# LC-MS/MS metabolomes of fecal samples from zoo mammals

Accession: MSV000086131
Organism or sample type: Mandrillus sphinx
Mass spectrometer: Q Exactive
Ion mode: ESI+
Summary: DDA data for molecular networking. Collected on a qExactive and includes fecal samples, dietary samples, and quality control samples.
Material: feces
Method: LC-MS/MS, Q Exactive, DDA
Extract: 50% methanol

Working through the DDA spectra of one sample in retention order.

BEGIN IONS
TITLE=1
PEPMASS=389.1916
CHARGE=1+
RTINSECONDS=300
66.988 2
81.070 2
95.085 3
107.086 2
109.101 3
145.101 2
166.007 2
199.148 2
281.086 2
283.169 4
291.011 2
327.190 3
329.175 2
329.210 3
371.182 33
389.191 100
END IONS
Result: Ion C20H30NaO6+, likely [M+Na]+ of C20H30O6; structure open. Class: Prenol lipids. Confidence 0.94.
Annotated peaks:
- 81.070 = C6H9+
- 95.085 = C7H11+
- 107.086 = C8H11+
- 109.101 = C8H13+
- 145.101 = C11H13+
- 199.148 = C15H19+
- 283.169 = C19H23O2+
- 329.175 = C20H25O4+ (loss of H5NaO2)
- 371.182 = C20H28NaO5+ (loss of H2O)
- 389.191 = precursor
Structure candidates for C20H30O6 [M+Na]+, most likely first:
- Zythiostromic acid C, C=CC1C(=C)CCC2C1(O)C(O)CC1(O)C2(C)CCC(O)C1(C)C(=O)O, p=7%
- C=C1C2CCC3C45COC(O)(C(O)C4C(C)(C)CCC5O)C3(C1O)C2O, p=6%
- CC1C(=O)C23CC1CCC2(O)C1(C)CCCC(C)(C(=O)O)C1C(O)C3O, p=5%
- CC12CCC(O)C(C)(C(=O)O)C1C(C(=O)O)C13CC(CO)C(CCC21)C3, p=4%
- none of these, p=78%

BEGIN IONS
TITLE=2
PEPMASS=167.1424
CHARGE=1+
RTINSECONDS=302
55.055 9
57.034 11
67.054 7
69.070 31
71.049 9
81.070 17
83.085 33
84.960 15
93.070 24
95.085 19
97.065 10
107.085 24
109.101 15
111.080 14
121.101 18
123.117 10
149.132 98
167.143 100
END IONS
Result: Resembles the [M+H-2H2O]+ spectrum of 12-Hydroxy lauric acid (O=C(O)CCCCCCCCCCCO, m/z 181.1587); the precursor differs by -CH2. Ion formula C11H19O+. Treat the relationship as a lead only.
Annotated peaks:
- 55.055 = C4H7+
- 57.034 = C3H5O+
- 67.054 = C5H7+
- 69.070 = C5H9+ (loss of C6H10O)
- 71.049 = C4H7O+ (loss of C7H12)
- 81.070 = C6H9+ (loss of C5H10O)
- 83.085 = C6H11+ (loss of C5H8O)
- 93.070 = C7H9+ (loss of C4H10O)
- 95.085 = C7H11+ (loss of C4H8O)
- 97.065 = C6H9O+ (loss of C5H10)
- 107.085 = C8H11+ (loss of C3H8O)
- 109.101 = C8H13+ (loss of C3H6O)
- 111.080 = C7H11O+ (loss of C4H8)
- 121.101 = C9H13+ (loss of C2H6O)
- 123.117 = C9H15+ (loss of C2H4O)
- 149.132 = C11H17+ (loss of H2O)
- 167.143 = precursor

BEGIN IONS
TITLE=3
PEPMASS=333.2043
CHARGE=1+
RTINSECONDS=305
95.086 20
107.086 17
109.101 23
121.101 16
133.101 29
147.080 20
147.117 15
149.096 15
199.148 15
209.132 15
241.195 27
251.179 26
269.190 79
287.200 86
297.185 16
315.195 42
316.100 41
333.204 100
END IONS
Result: The ion is C20H29O4+. Confidence 1.00.
Annotated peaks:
- 95.086 = C7H11+
- 107.086 = C8H11+
- 109.101 = C8H13+
- 121.101 = C9H13+
- 133.101 = C10H13+
- 147.080 = C10H11O+
- 147.117 = C11H15+
- 149.096 = C10H13O+
- 199.148 = C15H19+
- 241.195 = C18H25+ (loss of C2H4O4)
- 251.179 = C19H23+ (loss of CH6O4)
- 269.190 = C19H25O+ (loss of CH2O2 + H2O)
- 287.200 = C19H27O2+ (loss of CH2O2)
- 297.185 = C20H25O2+ (loss of 2 H2O)
- 315.195 = C20H27O3+ (loss of H2O)
- 333.204 = precursor

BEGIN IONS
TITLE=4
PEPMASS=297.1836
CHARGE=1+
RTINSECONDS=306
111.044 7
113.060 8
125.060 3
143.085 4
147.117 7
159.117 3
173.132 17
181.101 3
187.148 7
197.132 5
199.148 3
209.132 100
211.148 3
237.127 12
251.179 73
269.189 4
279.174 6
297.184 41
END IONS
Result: The ion is C20H25O2+. Confidence 1.00.
Annotated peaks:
- 111.044 = C6H7O2+
- 113.060 = C6H9O2+
- 147.117 = C11H15+
- 173.132 = C13H17+
- 187.148 = C14H19+
- 197.132 = C15H17+
- 209.132 = C16H17+ (loss of C4H8O2)
- 237.127 = C17H17O+ (loss of C3H8O)
- 251.179 = C19H23+ (loss of CH2O2)
- 279.174 = C20H23O+ (loss of H2O)
- 297.184 = precursor

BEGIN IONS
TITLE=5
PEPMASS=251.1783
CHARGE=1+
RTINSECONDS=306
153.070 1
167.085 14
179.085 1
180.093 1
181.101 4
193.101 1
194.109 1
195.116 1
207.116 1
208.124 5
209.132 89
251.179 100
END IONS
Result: The ion is C19H23+. Confidence 1.00.
Annotated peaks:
- 167.085 = C13H11+ (loss of C6H12)
- 181.101 = C14H13+ (loss of C5H10)
- 209.132 = C16H17+ (loss of C3H6)
- 251.179 = precursor

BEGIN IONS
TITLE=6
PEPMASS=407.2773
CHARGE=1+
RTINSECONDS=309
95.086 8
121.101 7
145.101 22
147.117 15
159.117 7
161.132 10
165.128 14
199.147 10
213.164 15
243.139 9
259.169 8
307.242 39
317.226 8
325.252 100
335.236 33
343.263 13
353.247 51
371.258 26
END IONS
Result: Ion C24H39O5+, likely [M+H]+ of C24H38O5; structure open. Class: Steroids and steroid derivatives. Confidence 0.96.
Annotated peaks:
- 95.086 = C7H11+
- 121.101 = C9H13+
- 145.101 = C11H13+
- 147.117 = C11H15+
- 159.117 = C12H15+
- 161.132 = C12H17+
- 165.128 = C11H17O+
- 199.147 = C15H19+
- 213.164 = C16H21+
- 259.169 = C17H23O2+
- 307.242 = C23H31+
- 317.226 = C24H29+ (loss of H10O5)
- 325.252 = C23H33O+ (loss of CH6O4)
- 335.236 = C24H31O+ (loss of H8O4)
- 343.263 = C23H35O2+ (loss of CH2O2 + H2O)
- 353.247 = C24H33O2+ (loss of 3 H2O)
- 371.258 = C24H35O3+ (loss of 2 H2O)

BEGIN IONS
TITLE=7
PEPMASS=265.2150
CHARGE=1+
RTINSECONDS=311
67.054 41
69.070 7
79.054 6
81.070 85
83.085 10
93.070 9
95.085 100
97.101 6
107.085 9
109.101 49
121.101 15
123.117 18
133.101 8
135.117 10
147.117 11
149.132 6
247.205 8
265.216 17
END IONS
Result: The ion is C17H29O2+. Class: Fatty Acyls. Confidence 1.00.
Annotated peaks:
- 67.054 = C5H7+
- 69.070 = C5H9+
- 79.054 = C6H7+
- 81.070 = C6H9+
- 83.085 = C6H11+
- 93.070 = C7H9+
- 95.085 = C7H11+
- 97.101 = C7H13+
- 107.085 = C8H11+
- 109.101 = C8H13+
- 121.101 = C9H13+
- 123.117 = C9H15+
- 133.101 = C10H13+
- 135.117 = C10H15+
- 147.117 = C11H15+
- 149.132 = C11H17+
- 247.205 = C17H27O+ (loss of H2O)
- 265.216 = precursor

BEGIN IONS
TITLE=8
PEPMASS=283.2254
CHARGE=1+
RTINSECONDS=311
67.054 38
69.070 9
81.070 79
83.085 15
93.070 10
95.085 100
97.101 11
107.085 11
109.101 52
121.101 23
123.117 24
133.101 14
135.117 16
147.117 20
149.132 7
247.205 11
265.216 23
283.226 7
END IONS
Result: The ion is C17H31O3+. Confidence 0.99.
Annotated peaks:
- 67.054 = C5H7+
- 69.070 = C5H9+
- 81.070 = C6H9+
- 83.085 = C6H11+
- 93.070 = C7H9+
- 95.085 = C7H11+
- 97.101 = C7H13+
- 107.085 = C8H11+
- 109.101 = C8H13+
- 121.101 = C9H13+
- 123.117 = C9H15+
- 133.101 = C10H13+
- 135.117 = C10H15+
- 147.117 = C11H15+
- 149.132 = C11H17+
- 247.205 = C17H27O+ (loss of 2 H2O)
- 265.216 = C17H29O2+ (loss of H2O)
- 283.226 = precursor

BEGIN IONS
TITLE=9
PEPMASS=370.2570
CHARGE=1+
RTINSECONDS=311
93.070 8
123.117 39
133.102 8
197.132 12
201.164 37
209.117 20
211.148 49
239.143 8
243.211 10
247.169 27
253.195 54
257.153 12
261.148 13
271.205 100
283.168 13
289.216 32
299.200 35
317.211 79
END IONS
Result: Ion C20H36NO5+, likely [M+NH4]+ of C20H32O5; structure open. Confidence 0.97.
Annotated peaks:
- 93.070 = C7H9+
- 123.117 = C9H15+
- 133.102 = C10H13+
- 197.132 = C15H17+
- 201.164 = C15H21+
- 209.117 = C12H17O3+
- 239.143 = C17H19O+
- 243.211 = C18H27+
- 253.195 = C19H25+
- 257.153 = C17H21O2+
- 271.205 = C19H27O+ (loss of CH9NO4)
- 289.216 = C19H29O2+ (loss of CH7NO3)
- 299.200 = C20H27O2+ (loss of H9NO3)
- 317.211 = C20H29O3+ (loss of 2 H2O + NH3)

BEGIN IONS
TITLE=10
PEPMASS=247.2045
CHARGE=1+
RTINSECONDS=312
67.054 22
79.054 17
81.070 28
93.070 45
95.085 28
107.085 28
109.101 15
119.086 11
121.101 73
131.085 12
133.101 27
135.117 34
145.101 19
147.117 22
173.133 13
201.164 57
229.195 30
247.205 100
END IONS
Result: The ion is C17H27O+. Confidence 1.00.
Annotated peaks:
- 67.054 = C5H7+
- 79.054 = C6H7+
- 81.070 = C6H9+
- 93.070 = C7H9+
- 95.085 = C7H11+
- 107.085 = C8H11+
- 109.101 = C8H13+
- 119.086 = C9H11+
- 121.101 = C9H13+
- 131.085 = C10H11+
- 133.101 = C10H13+
- 135.117 = C10H15+
- 145.101 = C11H13+
- 147.117 = C11H15+
- 173.133 = C13H17+ (loss of C4H10O)
- 201.164 = C15H21+ (loss of C2H6O)
- 229.195 = C17H25+ (loss of H2O)
- 247.205 = precursor

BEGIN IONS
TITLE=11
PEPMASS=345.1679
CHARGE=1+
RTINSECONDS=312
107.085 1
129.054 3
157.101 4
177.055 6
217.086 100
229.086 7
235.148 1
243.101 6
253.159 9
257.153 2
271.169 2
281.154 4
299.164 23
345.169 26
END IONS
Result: The ion is C20H25O5+. Class: Prenol lipids. Confidence 1.00.
Annotated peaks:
- 157.101 = C12H13+
- 177.055 = C10H9O3+
- 217.086 = C13H13O3+
- 229.086 = C14H13O3+
- 243.101 = C15H15O3+
- 253.159 = C18H21O+ (loss of C2H4O4)
- 299.164 = C19H23O3+ (loss of CH2O2)
- 345.169 = precursor

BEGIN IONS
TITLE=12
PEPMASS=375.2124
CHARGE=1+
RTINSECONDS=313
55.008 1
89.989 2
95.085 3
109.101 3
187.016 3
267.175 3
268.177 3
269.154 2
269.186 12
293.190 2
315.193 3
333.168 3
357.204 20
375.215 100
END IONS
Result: Ion C20H32NaO5+, likely [M+Na]+ of C20H32O5; structure open. Class: Prenol lipids. Confidence 0.99.
Annotated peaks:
- 95.085 = C7H11+
- 109.101 = C8H13+
- 267.175 = C19H23O+
- 269.154 = C18H21O2+
- 315.193 = C18H28NaO3+ (loss of C2H4O2)
- 333.168 = C17H26NaO5+ (loss of C3H6)
- 357.204 = C20H30NaO4+ (loss of H2O)
- 375.215 = precursor
Structure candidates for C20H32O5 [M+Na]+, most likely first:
- Prostaglandin E2, CCCCCC(O)C=CC1C(O)CC(=O)C1CC=CCCCC(=O)O, p=30%
- PGI2, CCCCCC(O)C=CC1C(O)CC2OC(=CCCCC(=O)O)CC21, p=12%
- Grayanotoxin II, C=C1C2CCC3C(O)C2(CC(O)C2(O)C1CC(O)C2(C)C)CC3(C)O, p=8%
- CC(C)C1CC2C3(C)CC4(O)OC(C5C(C)C(O)CC53O)C2(O)C14C, p=6%
- none of these, p=44%

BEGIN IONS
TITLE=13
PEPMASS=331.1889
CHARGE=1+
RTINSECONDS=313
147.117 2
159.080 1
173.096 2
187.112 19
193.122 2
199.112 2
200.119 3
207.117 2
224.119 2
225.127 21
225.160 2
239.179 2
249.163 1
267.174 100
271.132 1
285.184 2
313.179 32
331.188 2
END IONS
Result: The ion is C20H27O4+. Confidence 1.00.
Annotated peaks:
- 187.112 = C13H15O+
- 225.127 = C16H17O+
- 267.174 = C19H23O+ (loss of CH2O2 + H2O)
- 313.179 = C20H25O3+ (loss of H2O)
- 331.188 = precursor

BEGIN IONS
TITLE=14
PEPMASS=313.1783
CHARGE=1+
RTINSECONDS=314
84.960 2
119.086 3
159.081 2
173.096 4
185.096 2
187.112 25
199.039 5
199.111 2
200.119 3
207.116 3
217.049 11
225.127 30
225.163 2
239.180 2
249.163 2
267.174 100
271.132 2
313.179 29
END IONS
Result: The ion is C20H25O3+. Confidence 1.00.
Annotated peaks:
- 173.096 = C12H13O+
- 187.112 = C13H15O+
- 199.039 = C12H7O3+
- 225.127 = C16H17O+ (loss of C4H8O2)
- 267.174 = C19H23O+ (loss of CH2O2)
- 313.179 = precursor

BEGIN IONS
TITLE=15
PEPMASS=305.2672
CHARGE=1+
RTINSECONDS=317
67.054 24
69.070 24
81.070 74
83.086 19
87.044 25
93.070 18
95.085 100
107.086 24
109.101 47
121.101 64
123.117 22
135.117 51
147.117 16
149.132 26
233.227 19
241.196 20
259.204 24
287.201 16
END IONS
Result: Ion C17H37O4+, likely [M+H]+ of C17H36O4; structure open. Confidence 0.92.
Annotated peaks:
- 67.054 = C5H7+
- 69.070 = C5H9+
- 81.070 = C6H9+
- 83.086 = C6H11+
- 87.044 = C4H7O2+
- 93.070 = C7H9+
- 95.085 = C7H11+
- 107.086 = C8H11+
- 109.101 = C8H13+
- 121.101 = C9H13+
- 123.117 = C9H15+
- 135.117 = C10H15+
- 147.117 = C11H15+
- 149.132 = C11H17+
- 233.227 = C17H29+ (loss of H8O4)

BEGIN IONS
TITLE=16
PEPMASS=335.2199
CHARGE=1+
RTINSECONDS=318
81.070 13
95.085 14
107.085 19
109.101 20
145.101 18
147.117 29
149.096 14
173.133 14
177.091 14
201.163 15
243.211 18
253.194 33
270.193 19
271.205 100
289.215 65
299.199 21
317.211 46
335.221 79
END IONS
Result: Ion C20H31O4+, likely [M+H]+ of C20H30O4; structure open. Class: Prenol lipids. Confidence 0.94.
Annotated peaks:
- 81.070 = C6H9+
- 95.085 = C7H11+
- 107.085 = C8H11+
- 109.101 = C8H13+
- 145.101 = C11H13+
- 147.117 = C11H15+
- 149.096 = C10H13O+
- 173.133 = C13H17+
- 177.091 = C11H13O2+
- 201.163 = C15H21+
- 243.211 = C18H27+ (loss of C2H4O4)
- 253.194 = C19H25+ (loss of CH6O4)
- 271.205 = C19H27O+ (loss of CH2O2 + H2O)
- 289.215 = C19H29O2+ (loss of CH2O2)
- 299.199 = C20H27O2+ (loss of 2 H2O)
- 317.211 = C20H29O3+ (loss of H2O)
- 335.221 = precursor
Structure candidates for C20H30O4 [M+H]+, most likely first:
- C=CC1(C)CC(O)C2(CCC3C(C)(C(=O)O)CCCC3(C)C2=O)C1, p=9%
- 8alpha-8-Hydroxy-12-oxo-13-abieten-18-oic acid, CC(C)C1=CC2(O)CCC3C(C)(C(=O)O)CCCC3(C)C2CC1=O, p=7%
- none of these, p=84%

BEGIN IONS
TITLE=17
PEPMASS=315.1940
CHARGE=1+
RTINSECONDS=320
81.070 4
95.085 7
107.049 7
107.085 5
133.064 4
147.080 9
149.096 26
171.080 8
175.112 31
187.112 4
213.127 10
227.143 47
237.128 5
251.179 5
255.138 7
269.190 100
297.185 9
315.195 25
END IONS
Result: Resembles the [M+H-H2O]+ spectrum of 9-hydroxy-1,4a-dimethyl-7-propan-2-yl-2,3,4,9,10,10a-hexahydrophenanthrene-1-carboxylic acid (CC(C)c1ccc2c(c1)C(O)CC1C(C)(C(=O)O)CCCC21C, m/z 299.2006); the precursor differs by +O. Ion formula C20H27O3+. Treat the relationship as a lead only.
Annotated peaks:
- 95.085 = C7H11+
- 107.049 = C7H7O+
- 107.085 = C8H11+
- 133.064 = C9H9O+
- 147.080 = C10H11O+
- 149.096 = C10H13O+
- 171.080 = C12H11O+
- 175.112 = C12H15O+
- 187.112 = C13H15O+
- 213.127 = C15H17O+
- 227.143 = C16H19O+ (loss of C4H8O2)
- 237.128 = C17H17O+ (loss of C3H10O2)
- 255.138 = C17H19O2+ (loss of C3H8O)
- 269.190 = C19H25O+ (loss of CH2O2)
- 297.185 = C20H25O2+ (loss of H2O)
- 315.195 = precursor

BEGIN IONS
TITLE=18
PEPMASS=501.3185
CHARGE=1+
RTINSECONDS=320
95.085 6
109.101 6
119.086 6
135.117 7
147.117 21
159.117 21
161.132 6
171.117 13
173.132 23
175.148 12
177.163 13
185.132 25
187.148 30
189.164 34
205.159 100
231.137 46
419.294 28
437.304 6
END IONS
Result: Ion C30H45O6+, likely [M+H]+ of C30H44O6; structure open. Class: Prenol lipids. Confidence 0.91.
Annotated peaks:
- 95.085 = C7H11+
- 109.101 = C8H13+
- 119.086 = C9H11+
- 135.117 = C10H15+
- 147.117 = C11H15+
- 159.117 = C12H15+
- 161.132 = C12H17+
- 171.117 = C13H15+
- 173.132 = C13H17+
- 175.148 = C13H19+
- 177.163 = C13H21+
- 185.132 = C14H17+
- 187.148 = C14H19+
- 189.164 = C14H21+
- 205.159 = C14H21O+
- 231.137 = C15H19O2+
- 419.294 = C29H39O2+ (loss of CH6O4)
- 437.304 = C29H41O3+ (loss of CH2O2 + H2O)

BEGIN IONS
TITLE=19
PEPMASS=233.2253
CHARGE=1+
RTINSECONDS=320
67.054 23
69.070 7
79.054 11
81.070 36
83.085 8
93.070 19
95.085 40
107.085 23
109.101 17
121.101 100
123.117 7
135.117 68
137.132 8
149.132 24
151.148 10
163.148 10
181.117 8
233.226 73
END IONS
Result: The ion is C17H29+. Confidence 1.00.
Annotated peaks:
- 67.054 = C5H7+
- 69.070 = C5H9+
- 79.054 = C6H7+
- 81.070 = C6H9+
- 83.085 = C6H11+
- 93.070 = C7H9+
- 95.085 = C7H11+
- 107.085 = C8H11+
- 109.101 = C8H13+
- 121.101 = C9H13+
- 123.117 = C9H15+
- 135.117 = C10H15+ (loss of C7H14)
- 137.132 = C10H17+ (loss of C7H12)
- 149.132 = C11H17+ (loss of C6H12)
- 151.148 = C11H19+ (loss of C6H10)
- 163.148 = C12H19+ (loss of C5H10)
- 233.226 = precursor

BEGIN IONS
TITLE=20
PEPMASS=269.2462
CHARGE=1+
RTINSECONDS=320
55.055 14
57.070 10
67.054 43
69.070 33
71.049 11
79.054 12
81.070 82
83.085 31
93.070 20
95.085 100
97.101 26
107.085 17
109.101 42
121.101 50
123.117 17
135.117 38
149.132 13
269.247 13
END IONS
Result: The ion is C17H33O2+. Confidence 1.00.
Annotated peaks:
- 55.055 = C4H7+
- 57.070 = C4H9+
- 67.054 = C5H7+
- 69.070 = C5H9+
- 71.049 = C4H7O+
- 79.054 = C6H7+
- 81.070 = C6H9+
- 83.085 = C6H11+
- 93.070 = C7H9+
- 95.085 = C7H11+
- 97.101 = C7H13+
- 107.085 = C8H11+
- 109.101 = C8H13+
- 121.101 = C9H13+
- 123.117 = C9H15+
- 135.117 = C10H15+
- 269.247 = precursor

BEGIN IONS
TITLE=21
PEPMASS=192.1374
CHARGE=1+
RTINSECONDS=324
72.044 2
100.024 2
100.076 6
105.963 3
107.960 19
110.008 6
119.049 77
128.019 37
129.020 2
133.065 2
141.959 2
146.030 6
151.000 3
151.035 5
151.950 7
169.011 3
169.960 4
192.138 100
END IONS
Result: The ion is C12H18NO+. Class: Benzene and substituted derivatives. Confidence 1.00.
Annotated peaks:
- 100.076 = C5H10NO+ (loss of C7H8)
- 119.049 = C8H7O+ (loss of C4H11N)
- 192.138 = precursor

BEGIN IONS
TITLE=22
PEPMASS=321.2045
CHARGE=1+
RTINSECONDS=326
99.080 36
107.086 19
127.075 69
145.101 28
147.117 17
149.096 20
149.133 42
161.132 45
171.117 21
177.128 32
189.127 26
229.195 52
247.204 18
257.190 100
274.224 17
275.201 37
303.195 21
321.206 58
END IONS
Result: Ion C19H29O4+, likely [M+H]+ of C19H28O4; structure open. Confidence 0.71.
Annotated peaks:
- 99.080 = C6H11O+
- 107.086 = C8H11+
- 127.075 = C7H11O2+
- 145.101 = C11H13+
- 147.117 = C11H15+
- 149.096 = C10H13O+
- 149.133 = C11H17+
- 161.132 = C12H17+
- 171.117 = C13H15+
- 177.128 = C12H17O+
- 189.127 = C13H17O+
- 229.195 = C17H25+ (loss of C2H4O4)
- 247.204 = C17H27O+ (loss of C2H2O3)
- 257.190 = C18H25O+ (loss of CH2O2 + H2O)
- 275.201 = C18H27O2+ (loss of CH2O2)
- 303.195 = C19H27O3+ (loss of H2O)
- 321.206 = precursor

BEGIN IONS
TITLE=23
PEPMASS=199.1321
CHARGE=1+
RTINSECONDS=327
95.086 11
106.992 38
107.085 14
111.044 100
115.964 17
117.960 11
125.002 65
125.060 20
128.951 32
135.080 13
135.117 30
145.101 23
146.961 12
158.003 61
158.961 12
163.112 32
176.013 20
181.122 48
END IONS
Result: Ion C11H19O3+, likely [M+H]+ of C11H18O3; structure open. Confidence 0.92.
Annotated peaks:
- 95.086 = C7H11+
- 107.085 = C8H11+ (loss of C3H8O3)
- 111.044 = C6H7O2+ (loss of C5H12O)
- 125.060 = C7H9O2+ (loss of C4H10O)
- 135.080 = C9H11O+ (loss of C2H8O2)
- 135.117 = C10H15+ (loss of CH2O2 + H2O)
- 145.101 = C11H13+ (loss of 3 H2O)
- 163.112 = C11H15O+ (loss of 2 H2O)
- 181.122 = C11H17O2+ (loss of H2O)

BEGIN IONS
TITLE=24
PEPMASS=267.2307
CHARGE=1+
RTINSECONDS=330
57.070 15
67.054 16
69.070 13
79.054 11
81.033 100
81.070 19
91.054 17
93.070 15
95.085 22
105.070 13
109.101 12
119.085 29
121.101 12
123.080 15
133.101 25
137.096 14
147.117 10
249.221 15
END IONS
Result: Ion C17H31O2+, likely [M+H]+ of C17H30O2; structure open. Confidence 0.82.
Annotated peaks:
- 57.070 = C4H9+
- 67.054 = C5H7+
- 69.070 = C5H9+
- 79.054 = C6H7+
- 81.033 = C5H5O+
- 81.070 = C6H9+
- 91.054 = C7H7+
- 93.070 = C7H9+
- 95.085 = C7H11+
- 105.070 = C8H9+
- 109.101 = C8H13+
- 119.085 = C9H11+
- 121.101 = C9H13+
- 123.080 = C8H11O+
- 133.101 = C10H13+
- 137.096 = C9H13O+
- 249.221 = C17H29O+ (loss of H2O)
Structure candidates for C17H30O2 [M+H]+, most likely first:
- 1-(furan-2-yl)tridecan-3-ol, CCCCCCCCCCC(O)CCc1ccco1, p=6%
- 2-(dodecoxymethyl)furan, CCCCCCCCCCCCOCc1ccco1, p=4%
- 1-(furan-2-yl)tridecan-2-ol, CCCCCCCCCCCC(O)Cc1ccco1, p=3%
- none of these, p=87%

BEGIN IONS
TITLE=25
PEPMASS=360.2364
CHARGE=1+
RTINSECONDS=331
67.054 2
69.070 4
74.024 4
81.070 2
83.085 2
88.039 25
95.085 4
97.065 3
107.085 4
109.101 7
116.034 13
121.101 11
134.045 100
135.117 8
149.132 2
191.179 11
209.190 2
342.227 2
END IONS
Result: Ion C18H34NO6+, likely [M+H]+ of C18H33NO6; structure open. Class: Carboxylic acids and derivatives. Confidence 1.00.
Annotated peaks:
- 74.024 = C2H4NO2+
- 88.039 = C3H6NO2+
- 95.085 = C7H11+
- 109.101 = C8H13+
- 116.034 = C4H6NO3+
- 121.101 = C9H13+
- 134.045 = C4H8NO4+
- 135.117 = C10H15+
- 191.179 = C14H23+
Structure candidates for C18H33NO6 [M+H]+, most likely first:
- CCCCCC(O)CCCCCCCC(=O)NC(CC(=O)O)C(=O)O (in silico), p=5%
- 3-hydroxytetradecanoyl aspartic acid, CCCCCCCCCCCC(O)CC(=O)NC(CC(=O)O)C(=O)O (in silico), p=3%
- none of these, p=92%

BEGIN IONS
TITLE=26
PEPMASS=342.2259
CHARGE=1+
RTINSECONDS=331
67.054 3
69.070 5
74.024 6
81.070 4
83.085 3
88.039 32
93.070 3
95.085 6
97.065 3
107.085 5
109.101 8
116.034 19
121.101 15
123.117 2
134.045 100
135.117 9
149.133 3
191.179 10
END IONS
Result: Ion C18H32NO5+, likely [M+H]+ of C18H31NO5; structure open. Class: Carboxylic acids and derivatives. Confidence 0.96.
Annotated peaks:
- 69.070 = C5H9+
- 74.024 = C2H4NO2+
- 81.070 = C6H9+
- 88.039 = C3H6NO2+
- 95.085 = C7H11+
- 107.085 = C8H11+
- 109.101 = C8H13+
- 116.034 = C4H6NO3+
- 121.101 = C9H13+
- 134.045 = C4H8NO4+
- 135.117 = C10H15+
- 191.179 = C14H23+

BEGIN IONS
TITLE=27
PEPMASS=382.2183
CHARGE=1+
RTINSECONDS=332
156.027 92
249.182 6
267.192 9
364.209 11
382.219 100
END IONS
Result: The ion is C18H33NNaO6+. Confidence 0.98.
Annotated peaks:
- 156.027 = C4H7NNaO4+
- 249.182 = C14H26NaO2+
- 267.192 = C14H28NaO3+
- 364.209 = C18H31NNaO5+ (loss of H2O)
- 382.219 = precursor

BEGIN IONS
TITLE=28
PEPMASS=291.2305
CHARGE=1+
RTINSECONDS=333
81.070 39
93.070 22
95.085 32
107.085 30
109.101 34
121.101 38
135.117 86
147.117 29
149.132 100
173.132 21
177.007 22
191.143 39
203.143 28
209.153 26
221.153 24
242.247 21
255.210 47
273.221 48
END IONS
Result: The ion is C19H31O2+. Confidence 1.00.
Annotated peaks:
- 81.070 = C6H9+
- 93.070 = C7H9+
- 95.085 = C7H11+
- 107.085 = C8H11+
- 109.101 = C8H13+
- 121.101 = C9H13+
- 135.117 = C10H15+
- 147.117 = C11H15+
- 149.132 = C11H17+
- 173.132 = C13H17+
- 191.143 = C13H19O+
- 203.143 = C14H19O+ (loss of C5H12O)
- 209.153 = C13H21O2+ (loss of C6H10)
- 221.153 = C14H21O2+ (loss of C5H10)
- 255.210 = C19H27+ (loss of 2 H2O)
- 273.221 = C19H29O+ (loss of H2O)

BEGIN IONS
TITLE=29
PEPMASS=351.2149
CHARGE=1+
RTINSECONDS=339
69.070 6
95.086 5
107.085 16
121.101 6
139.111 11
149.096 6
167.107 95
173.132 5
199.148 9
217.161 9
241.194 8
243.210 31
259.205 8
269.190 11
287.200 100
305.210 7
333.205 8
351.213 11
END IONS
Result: The ion is C20H31O5+. Confidence 1.00.
Annotated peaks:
- 69.070 = C5H9+
- 95.086 = C7H11+
- 107.085 = C8H11+
- 121.101 = C9H13+
- 139.111 = C9H15O+
- 149.096 = C10H13O+
- 167.107 = C10H15O2+
- 173.132 = C13H17+
- 199.148 = C15H19+
- 241.194 = C18H25+
- 243.210 = C18H27+
- 259.205 = C18H27O+ (loss of C2H4O4)
- 269.190 = C19H25O+ (loss of CH6O4)
- 287.200 = C19H27O2+ (loss of CH2O2 + H2O)
- 305.210 = C19H29O3+ (loss of CH2O2)
- 333.205 = C20H29O4+ (loss of H2O)
- 351.213 = precursor
